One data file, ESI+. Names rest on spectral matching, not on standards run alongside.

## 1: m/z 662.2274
strong (>30%): 177.054 [C10H9O3+] 341.135 342.138 [C12H24NO10+] 343.141 [C19H21NO5+•]
medium (5-30%): 127.039 [C6H7O3+] 145.028 [C9H5O2+] 178.058
weak (<5%): 109.028 339.106 344.143 381.117 [C18H21O9+]
Call: The ion is C28H40NO17+. Likely class: Carboxylic acids and derivatives. Estimated probability 1.00. Elutes at 3.7 min.

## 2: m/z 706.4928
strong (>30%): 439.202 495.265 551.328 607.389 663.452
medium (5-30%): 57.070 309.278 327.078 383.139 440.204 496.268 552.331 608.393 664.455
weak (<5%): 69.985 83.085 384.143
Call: No annotation. Elutes at 11.5 min.

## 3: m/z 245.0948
strong (>30%): 151.072 181.097 [C9H13N2O2+ (loss of CH4OS)]
medium (5-30%): 144.102 [C7H14NO2+ (loss of C3H3NOS)] 165.088 195.098 245.097 [precursor]
weak (<5%): 87.044 104.070 125.071 163.072 176.971 182.100 213.109
Call: C10H17N2O3S+; most likely C10H16N2O3S as [M+H]+. No structure assigned. Likely class: Carboxylic acids and derivatives. Estimated probability 0.99. Elutes at 0.5 min.
Ranked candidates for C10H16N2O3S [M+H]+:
- Cyclo(L-Pro-OMet), C[S+]([O-])CCC1NC(=O)C2CCCN2C1=O (0.34)
- other (0.66)

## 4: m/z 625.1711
strong (>30%): 205.047 [C9H10NaO4+] 287.073 [C10H16NaO8+] 361.088 [C16H18NaO8+] 625.171 [precursor]
medium (5-30%): 362.092 379.099 [C16H20NaO9+] 403.099 [C18H20NaO9+] 415.135 [C20H24NaO8+] 421.110 [C18H22NaO10+] 428.143 [C21H25NaO8+•] 429.151 [C21H26NaO8+ (loss of C5H8O8)]
weak (<5%): 206.050 217.047 [C10H10NaO4+] 217.085 [C13H13O3+] 295.032 380.101 563.055 581.063
Call: C26H34NaO16+; most likely C26H34O16 as [M+Na]+. No structure assigned. Likely class: Cinnamic acids and derivatives. Estimated probability 0.97. Elutes at 3.5 min.

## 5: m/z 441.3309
strong (>30%): 140.143 [C9H18N+] 441.331 [precursor]
medium (5-30%): 58.065 [C3H8N+] 84.081 [C5H10N+] 102.091 [C5H12NO+] 184.169 [C11H22NO+] 341.242 [C18H33N2O4+ (loss of C6H12O)]
weak (<5%): 81.070 [C6H9+] 90.977 202.105 259.984 301.212 [C15H29N2O4+ (loss of C9H16O)] 384.005 413.098
Call: C24H45N2O5+; most likely C24H44N2O5 as [M+H]+. No structure assigned. Estimated probability 0.97. Elutes at 1.1 min.

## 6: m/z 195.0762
strong (>30%): 165.065 [C8H9N2O2+ (loss of CH2O)]
medium (5-30%): 89.059 119.073 [C8H9N+•] 131.073 132.057 172.992 177.066 [C9H9N2O2+ (loss of H2O)] 178.086 195.076 [precursor]
weak (<5%): 112.075 113.963 131.974 133.086 144.997 148.063 150.091 161.047 166.069
Call: The ion is C9H11N2O3+. Likely class: Benzene and substituted derivatives. Estimated probability 0.99. Elutes at 0.4 min.
Ranked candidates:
- NC(CO)C(O)c1ccc([N+](=O)[O-])cc1 as [M+H-H2O]+ (0.30)
- O=[N+]([O-])c1ccc(C2CNCO2)cc1 as [M+H]+ (in silico) (0.04)
- other (0.66)

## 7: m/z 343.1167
strong (>30%): 177.054 [C10H9O3+ (loss of C9H10O3)] 189.054 [C11H9O3+ (loss of C8H10O3)] 265.085 [C17H13O3+ (loss of C2H6O3)] 278.050 293.080 [C18H13O4+ (loss of CH6O2)] 307.096 [C19H15O4+ (loss of 2 H2O)] 319.076 325.106 [C19H17O5+ (loss of H2O)]
medium (5-30%): 137.059 [C8H9O2+] 145.028 [C9H5O2+ (loss of C10H14O4)] 147.044 [C9H7O2+ (loss of C10H12O4)] 151.073 161.059 [C10H9O2+ (loss of C9H10O4)] 190.058 201.054 [C12H9O3+ (loss of C7H10O3)] 279.051 297.111 [C18H17O4+ (loss of CH2O2)] 320.078
Call: C19H19O6+; most likely C19H18O6 as [M+H]+. No structure assigned. Estimated probability 0.91. Elutes at 4.0 min.

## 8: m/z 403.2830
strong (>30%): 81.070 [C6H9+] 93.070 [C7H9+] 95.085 [C7H11+] 105.070 [C8H9+] 107.085 [C8H11+] 109.101 [C8H13+] 119.085 [C9H11+] 121.101 [C9H13+] 133.101 [C10H13+] 135.117 [C10H15+] 145.101 [C11H13+] 147.117 [C11H15+] 149.132 [C11H17+] 159.116 [C12H15+] 173.132 [C13H17+] 367.262 [C25H35O2+ (loss of 2 H2O)] 385.273 [C25H37O3+ (loss of H2O)] 403.286 [precursor]
Call: Tentative: terpestacin (C25H38O4, [M+H]+), CC1=CCC2(C)C(=O)C(=O)C(=C(C)CO)C2CCC(C)C(O)CCC(C)=CCC1, or a close isomer. Elutes at 5.6 min.

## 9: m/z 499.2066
strong (>30%): 165.065 [C8H9N2O2+] 195.076 [C9H11N2O3+] 223.071 [C10H11N2O4+] 233.117 [C14H17O3+] 481.196 [C26H29N2O7+ (loss of H2O)] 499.205 [precursor]
medium (5-30%): 119.073 [C8H9N+•] 131.073 [C9H9N+•] 132.057 [C9H8O+•] 133.101 [C10H13+] 177.066 [C9H9N2O2+] 193.061 [C9H9N2O3+] 199.132 [C11H19O3+] 205.060 [C10H9N2O3+] 217.122 [C14H17O2+] 293.076 [C13H13N2O6+] 439.148 [C23H23N2O7+ (loss of C3H8O)] 482.199
Call: The ion is C26H31N2O8+. Estimated probability 0.93. Elutes at 4.4 min.

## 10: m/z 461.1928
strong (>30%): 119.085 [C9H11+] 461.192 [precursor]
medium (5-30%): 69.033 [C4H5O+] 107.085 [C8H11+] 120.089 133.065 [C9H9O+] 135.080 [C9H11O+] 325.067 [C13H18KO7+ (loss of C10H16)] 387.213
weak (<5%): 81.070 93.070 95.085 [C7H11+] 136.084 168.101 178.049 281.137 [C15H21O5+ (loss of C8H13KO2)] 299.087 419.240
Call: C23H34KO7+ fits the precursor and fragments; [M+K]+ of C23H34O7. Structure not assigned. Elutes at 6.2 min.

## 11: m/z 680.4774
strong (>30%): 60.045 280.263 [C18H34NO+] 439.201 495.266 [C30H40O4P+ (loss of C12H27N)] 551.328 [C34H48O4P+ (loss of C8H19N)] 607.390 [C38H56O4P+ (loss of C4H11N)]
medium (5-30%): 57.070 [C4H9+] 81.070 [C6H9+] 95.085 [C7H11+] 262.252 [C18H32N+] 298.275 383.139 [C22H24O4P+] 465.127 496.269 552.324 [C33H47NO4P+ (loss of C9H20)] 609.259 662.607 663.452 [C42H64O4P+ (loss of NH3)]
Call: The ion is C42H67NO4P+. Likely class: Organic phosphoric acids and derivatives. Estimated probability 0.94. Elutes at 11.8 min.

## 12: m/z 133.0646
strong (>30%): 105.070 [C8H9+ (loss of CO)] 133.064 [precursor]
weak (<5%): 55.018 [C3H3O+ (loss of C6H6)] 79.054 [C6H7+ (loss of C3H2O)] 86.096 91.054 [C7H7+ (loss of C2H2O)] 103.054 [C8H7+ (loss of CH2O)] 104.057 106.065 106.073
Call: Level 2: cinnamaldehyde | C9H8O | [M+H]+ | c1cccc(C=CC=O)c1. (Phenylpropanoids and polyketides > Cinnamaldehydes). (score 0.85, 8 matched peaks). Elutes at 0.6 min.

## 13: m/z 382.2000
strong (>30%): 191.106 [C12H15O2+ (loss of C11H13NO2)] 314.174 [C19H24NO3+ (loss of C4H4O)] 382.199 [precursor]
medium (5-30%): 56.050 [C3H6N+] 81.070 [C6H9+] 98.023 [C4H4NO2+] 121.032 135.080 [C9H11O+] 199.148 [C15H19+ (loss of C8H9NO4)] 239.179 [C18H23+ (loss of C5H5NO4)] 270.148 [C17H20NO2+ (loss of C6H8O2)] 279.174 [C20H23O+ (loss of C3H5NO3)] 281.189 [C20H25O+ (loss of C3H3NO3)] 288.159 [C17H22NO3+ (loss of C6H6O)] 296.163 [C19H22NO2+ (loss of C4H6O2)] 302.174 [C18H24NO3+ (loss of C5H4O)] 338.210 [C22H28NO2+ (loss of CO2)] 340.189 [C21H26NO3+ (loss of C2H2O)]
Call: Tentative composition C23H28NO4+. Estimated probability 0.89. Elutes at 6.3 min.

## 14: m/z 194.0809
strong (>30%): 177.054 [C10H9O3+ feruloyl acylium]
medium (5-30%): 145.028 [C9H5O2+ (loss of CH7NO)] 178.058 194.081 [precursor]
weak (<5%): 98.060 135.044 149.059 [C9H9O2+ (loss of CH3NO)] 152.070 [C8H10NO2+ (loss of C2H2O)]
Call: Neutral formula C10H11NO3 ([M+H]+); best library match Ferulamide, SMILES c1cc(C=CC(N)=O)cc(OC)c1O. Class: Phenylpropanoids and polyketides / Cinnamic acids and derivatives. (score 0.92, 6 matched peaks). Elutes at 1.9 min.

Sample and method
Instrument: Q Exactive
Preparation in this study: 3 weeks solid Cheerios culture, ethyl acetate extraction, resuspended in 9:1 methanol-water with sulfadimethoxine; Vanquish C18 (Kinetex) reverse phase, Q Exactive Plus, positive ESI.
Run type: medium control
Time: 3 weeks
Method: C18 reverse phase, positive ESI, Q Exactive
Extract: ethyl acetate
Material: fungal culture extract
Project: Chemical and Genetic Fungal Diversity
Repository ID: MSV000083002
